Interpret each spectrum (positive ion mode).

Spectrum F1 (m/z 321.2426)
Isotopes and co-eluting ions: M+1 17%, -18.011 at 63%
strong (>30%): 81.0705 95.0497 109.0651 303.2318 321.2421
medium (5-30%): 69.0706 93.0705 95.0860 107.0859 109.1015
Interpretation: Composition C20H33O3+; not identified further. Estimated probability 1.00. It comes off at 6.3 min. CE 40.
Annotated peaks: 69.0706 C5H9+ | 81.0705 C6H9+ | 93.0705 C7H9+ | 95.0497 C6H7O+ | 95.0860 C7H11+ | 107.0859 C8H11+ | 109.0651 C7H9O+ | 109.1015 C8H13+ | 303.2318 C20H31O2+ (H2O lost) | 321.2421 C20H33O3+ precursor

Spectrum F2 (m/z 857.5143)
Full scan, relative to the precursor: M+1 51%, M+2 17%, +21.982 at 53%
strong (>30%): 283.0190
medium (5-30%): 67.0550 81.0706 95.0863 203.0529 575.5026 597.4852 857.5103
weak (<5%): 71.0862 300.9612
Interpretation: C43H79NaO13P+; most likely C43H79O13P as [M+Na]+. No structure assigned. Estimated probability 0.93. It comes off at 6.3 min. CE 40.
Annotated peaks: 67.0550 C5H7+ | 81.0706 C6H9+ | 95.0863 C7H11+ | 203.0529 C6H12NaO6+ | 283.0190 C6H13NaO9P+ | 857.5103 C43H79NaO13P+ precursor

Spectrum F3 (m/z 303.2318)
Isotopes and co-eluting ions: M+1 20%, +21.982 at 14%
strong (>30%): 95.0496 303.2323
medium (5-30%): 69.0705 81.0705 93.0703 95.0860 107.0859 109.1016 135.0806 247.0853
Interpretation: Composition C20H31O2+; not identified further. Estimated probability 1.00. It comes off at 6.4 min. CE 40.
Annotated peaks: 69.0705 C5H9+ | 81.0705 C6H9+ | 93.0703 C7H9+ | 95.0496 C6H7O+ | 95.0860 C7H11+ | 107.0859 C8H11+ | 109.1016 C8H13+ | 135.0806 C9H11O+ | 303.2323 C20H31O2+ precursor

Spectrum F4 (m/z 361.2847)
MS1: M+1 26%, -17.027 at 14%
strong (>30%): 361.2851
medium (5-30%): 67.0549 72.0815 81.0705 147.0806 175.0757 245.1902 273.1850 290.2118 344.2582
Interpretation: Best ion formula, uncertain: C22H37N2O2+. Estimated probability 0.52. It comes off at 6.4 min. CE 40.
Annotated peaks: 67.0549 C5H7+ | 72.0815 C4H10N+ | 81.0705 C6H9+ | 147.0806 C10H11O+ | 175.0757 C11H11O2+ | 245.1902 C17H25O+ | 273.1850 C18H25O2+ (C4H12N2 lost) | 290.2118 C18H28NO2+ (C4H9N lost) | 344.2582 C22H34NO2+ (NH3 lost) | 361.2851 C22H37N2O2+ precursor

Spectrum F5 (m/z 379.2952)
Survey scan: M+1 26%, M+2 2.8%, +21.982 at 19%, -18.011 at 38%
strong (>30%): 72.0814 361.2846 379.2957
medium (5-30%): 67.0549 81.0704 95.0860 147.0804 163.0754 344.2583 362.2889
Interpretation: C22H39N2O3+; most likely C22H38N2O3 as [M+H]+. No structure assigned. Estimated probability 0.73. It comes off at 6.4 min. CE 40.
Annotated peaks: 67.0549 C5H7+ | 72.0814 C4H10N+ | 81.0704 C6H9+ | 95.0860 C7H11+ | 147.0804 C10H11O+ | 163.0754 C10H11O2+ | 344.2583 C22H34NO2+ (H2O + NH3 lost) | 361.2846 C22H37N2O2+ (H2O lost) | 379.2957 C22H39N2O3+ precursor

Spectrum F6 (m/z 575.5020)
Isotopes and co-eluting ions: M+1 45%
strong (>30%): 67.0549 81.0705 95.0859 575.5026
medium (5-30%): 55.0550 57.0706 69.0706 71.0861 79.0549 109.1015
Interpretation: C37H67O4+; most likely C37H68O5 as [M+H-H2O]+. No structure assigned. Estimated probability 0.93. It comes off at 6.4 min. CE 40.
Annotated peaks: 55.0550 C4H7+ | 57.0706 C4H9+ | 67.0549 C5H7+ | 69.0706 C5H9+ | 71.0861 C5H11+ | 79.0549 C6H7+ | 81.0705 C6H9+ | 95.0859 C7H11+ | 109.1015 C8H13+ | 575.5026 C37H67O4+ precursor

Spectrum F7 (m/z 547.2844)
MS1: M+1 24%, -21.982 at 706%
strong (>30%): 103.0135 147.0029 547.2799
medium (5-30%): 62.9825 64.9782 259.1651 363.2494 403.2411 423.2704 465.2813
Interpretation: No confident match or formula. It comes off at 6.4 min. CE 40.

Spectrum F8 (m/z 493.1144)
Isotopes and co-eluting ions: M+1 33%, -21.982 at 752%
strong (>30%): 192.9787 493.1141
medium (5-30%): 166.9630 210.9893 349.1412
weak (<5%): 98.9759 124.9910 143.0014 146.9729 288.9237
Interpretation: Unassigned. It comes off at 6.4 min. CE 40.

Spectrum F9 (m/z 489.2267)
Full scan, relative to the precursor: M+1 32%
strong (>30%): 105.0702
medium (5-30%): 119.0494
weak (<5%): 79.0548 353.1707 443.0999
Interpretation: Unknown. It comes off at 6.4 min. CE 40.

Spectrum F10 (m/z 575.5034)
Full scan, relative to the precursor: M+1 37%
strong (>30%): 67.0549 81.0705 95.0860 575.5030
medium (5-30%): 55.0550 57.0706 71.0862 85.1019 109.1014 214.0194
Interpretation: C37H67O4+; most likely C37H68O5 as [M+H-H2O]+. No structure assigned. Estimated probability 0.93. It comes off at 6.4 min. CE 40.
Annotated peaks: 55.0550 C4H7+ | 57.0706 C4H9+ | 67.0549 C5H7+ | 71.0862 C5H11+ | 81.0705 C6H9+ | 85.1019 C6H13+ | 95.0860 C7H11+ | 109.1014 C8H13+ | 575.5030 C37H67O4+ precursor

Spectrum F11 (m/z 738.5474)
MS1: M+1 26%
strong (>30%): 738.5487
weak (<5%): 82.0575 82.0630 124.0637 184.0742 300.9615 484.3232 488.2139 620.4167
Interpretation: Lipid: PC O-34:5 (C42H76NO7P, [M+H]+). It comes off at 6.4 min. CE 40.
Annotated peaks: 184.0742 C5H15NO4P+ | 738.5487 C42H77NO7P+ precursor

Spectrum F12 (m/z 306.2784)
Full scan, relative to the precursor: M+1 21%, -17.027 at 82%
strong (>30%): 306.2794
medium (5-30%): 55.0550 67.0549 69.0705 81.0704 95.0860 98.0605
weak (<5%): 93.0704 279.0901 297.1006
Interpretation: Composition C20H36NO+; not identified further. Estimated probability 0.99. It comes off at 6.4 min. CE 40.
Annotated peaks: 55.0550 C4H7+ | 67.0549 C5H7+ | 69.0705 C5H9+ | 81.0704 C6H9+ | 93.0704 C7H9+ | 95.0860 C7H11+ | 98.0605 C5H8NO+ | 306.2794 C20H36NO+ precursor
Structure candidates for C20H35NO [M+H]+, most likely first: 2-[(8Z,11Z)-heptadeca-8,11-dienyl]-4,5-dihydro-1,3-oxazole, CCCCCC=CCC=CCCCCCCCC1=NCCO1, p=30% | other, p=70%

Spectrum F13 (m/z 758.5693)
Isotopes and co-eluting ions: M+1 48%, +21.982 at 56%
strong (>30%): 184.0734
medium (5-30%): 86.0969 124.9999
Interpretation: phosphatidylcholine; PC 34:2; C42H80NO8P; [M+H]+. It comes off at 6.5 min. CE 40.
Annotated peaks: 86.0969 C5H12N+ | 124.9999 C2H6O4P+ | 184.0734 C5H15NO4P+

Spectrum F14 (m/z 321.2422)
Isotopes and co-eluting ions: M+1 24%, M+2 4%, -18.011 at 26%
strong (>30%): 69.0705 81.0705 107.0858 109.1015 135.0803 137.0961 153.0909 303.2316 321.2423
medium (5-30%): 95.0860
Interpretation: Composition C20H33O3+; not identified further. Estimated probability 1.00. It comes off at 6.5 min. CE 40.
Annotated peaks: 69.0705 C5H9+ | 81.0705 C6H9+ | 95.0860 C7H11+ | 107.0858 C8H11+ | 109.1015 C8H13+ | 135.0803 C9H11O+ | 137.0961 C9H13O+ | 153.0909 C9H13O2+ | 303.2316 C20H31O2+ (H2O lost) | 321.2423 C20H33O3+ precursor

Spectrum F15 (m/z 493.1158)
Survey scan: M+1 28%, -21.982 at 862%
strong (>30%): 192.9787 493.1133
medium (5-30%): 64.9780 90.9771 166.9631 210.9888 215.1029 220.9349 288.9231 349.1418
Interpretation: No confident match or formula. It comes off at 6.5 min. CE 40.

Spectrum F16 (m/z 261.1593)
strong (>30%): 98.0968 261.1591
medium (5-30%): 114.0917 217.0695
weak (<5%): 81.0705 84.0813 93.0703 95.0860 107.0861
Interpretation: C15H21N2O2+; most likely C15H20N2O2 as [M+H]+. No structure assigned. Estimated probability 0.92. It comes off at 6.5 min. CE 40.
Annotated peaks: 98.0968 C6H12N+ | 107.0861 C8H11+ | 114.0917 C6H12NO+ | 261.1591 C15H21N2O2+ precursor

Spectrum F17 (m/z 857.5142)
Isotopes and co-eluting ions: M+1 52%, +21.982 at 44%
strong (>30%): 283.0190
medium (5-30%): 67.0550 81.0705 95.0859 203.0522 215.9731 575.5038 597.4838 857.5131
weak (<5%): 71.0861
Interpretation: C43H79NaO13P+; most likely C43H79O13P as [M+Na]+. No structure assigned. Estimated probability 0.93. It comes off at 6.5 min. CE 40.
Annotated peaks: 67.0550 C5H7+ | 81.0705 C6H9+ | 95.0859 C7H11+ | 203.0522 C6H12NaO6+ | 283.0190 C6H13NaO9P+ | 857.5131 C43H79NaO13P+ precursor

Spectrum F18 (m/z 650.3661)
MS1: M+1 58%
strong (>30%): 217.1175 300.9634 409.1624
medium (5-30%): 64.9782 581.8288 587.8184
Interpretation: Not annotated. It comes off at 6.5 min. CE 40.

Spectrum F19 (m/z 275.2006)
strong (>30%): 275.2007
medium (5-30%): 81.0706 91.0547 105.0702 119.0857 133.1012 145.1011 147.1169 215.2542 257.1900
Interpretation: Composition C18H27O2+; not identified further. Estimated probability 1.00. It comes off at 6.5 min. CE 40.
Annotated peaks: 81.0706 C6H9+ | 91.0547 C7H7+ | 105.0702 C8H9+ | 119.0857 C9H11+ | 133.1012 C10H13+ | 145.1011 C11H13+ | 147.1169 C11H15+ | 257.1900 C18H25O+ (H2O lost) | 275.2007 C18H27O2+ precursor

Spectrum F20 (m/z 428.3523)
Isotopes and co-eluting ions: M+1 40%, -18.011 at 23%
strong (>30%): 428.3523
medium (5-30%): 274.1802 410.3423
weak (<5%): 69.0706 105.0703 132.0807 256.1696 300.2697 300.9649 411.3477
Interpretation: Best ion formula, uncertain: C28H46NO2+. Estimated probability 0.81. It comes off at 6.5 min. CE 40.
Annotated peaks: 69.0706 C5H9+ | 105.0703 C8H9+ | 132.0807 C9H10N+ | 256.1696 C17H22NO+ | 274.1802 C17H24NO2+ | 300.2697 C21H34N+ | 410.3423 C28H44NO+ (H2O lost) | 428.3523 C28H46NO2+ precursor

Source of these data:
Sample origin: Triticum aestivum
Instrument: Thermo Q Exactive HF-X Orbitrap
Extract: 80% methanol
Strain: Zhengmai 7698
Method: positive polarity, C18
Material: grain
This injection: sample source: wheat grains; cultivar: ZM7698
Dataset: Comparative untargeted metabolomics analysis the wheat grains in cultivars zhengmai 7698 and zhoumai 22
